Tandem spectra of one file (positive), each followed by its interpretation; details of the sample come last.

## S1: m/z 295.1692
169.1011 6 C13H13+
183.1165 4 C14H15+
195.1168 5 C15H15+
197.0962 13 C14H13O+ (loss of C6H10O)
197.1327 3 C15H17+ (loss of C5H6O2)
207.1166 5 C16H15+ (loss of C4H8O2)
211.1118 5 C15H15O+ (loss of C5H8O)
223.1111 5 C16H15O+ (loss of C4H8O)
225.1276 6 C16H17O+ (loss of C4H6O)
234.1402 5 C18H18+•
235.1479 5 C18H19+ (loss of C2H4O2)
237.1270 3 C17H17O+ (loss of C3H6O)
249.1640 6 C19H21+ (loss of CH2O2)
251.1426 5 C18H19O+ (loss of C2H4O)
253.1587 7 C18H21O+ (loss of C2H2O)
267.1743 7 C19H23O+ (loss of CO)
277.1584 9 C20H21O+ (loss of H2O)
295.1693 100 C20H23O2+ precursor
Annotation: Ion formula C20H23O2+; adduct and structure open. Confidence 1.00. Energy setting: 27.5.

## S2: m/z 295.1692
69.0704 9 C5H9+
81.0706 14 C6H9+
91.0544 9 C7H7+
93.0700 9 C7H9+
105.0701 17 C8H9+
107.0856 8 C8H11+
119.0855 22 C9H11+
131.0854 10 C10H11+
143.0853 9 C11H11+
145.1010 10 C11H13+
185.1325 10 C14H17+
195.1164 8 C15H15+
207.1172 22 C16H15+ (loss of C4H8O2)
209.1321 8 C16H17+ (loss of C4H6O2)
223.1111 8 C16H15O+ (loss of C4H8O)
235.1478 9 C18H19+ (loss of C2H4O2)
249.1638 16 C19H21+ (loss of CH2O2)
295.1682 100 C20H23O2+ precursor
Annotation: Ion formula C20H23O2+; adduct and structure open. Confidence 0.99. Energy setting: 27.5.

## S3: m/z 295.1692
81.0340 12 C5H5O+
91.0544 7 C7H7+
105.0706 17 C8H9+
109.0650 10 C7H9O+
119.0859 17 C9H11+
121.1012 8 C9H13+
129.0697 13 C10H9+
133.1012 51 C10H13+
143.0859 8 C11H11+
147.0805 27 C10H11O+
157.1008 10 C12H13+
171.1166 9 C13H15+
175.0751 10 C11H11O2+
249.1637 7 C19H21+ (loss of CH2O2)
262.1351 9 C19H18O+•
267.1744 12 C19H23O+ (loss of CO)
277.1584 18 C20H21O+ (loss of H2O)
295.1691 100 C20H23O2+ precursor
Annotation: Ion formula C20H23O2+; adduct and structure open. Confidence 1.00. Energy setting: 27.5.

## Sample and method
Organism listed for the study: Taxus wallichiana var. chinensis
Instrument: Q Exactive
Study: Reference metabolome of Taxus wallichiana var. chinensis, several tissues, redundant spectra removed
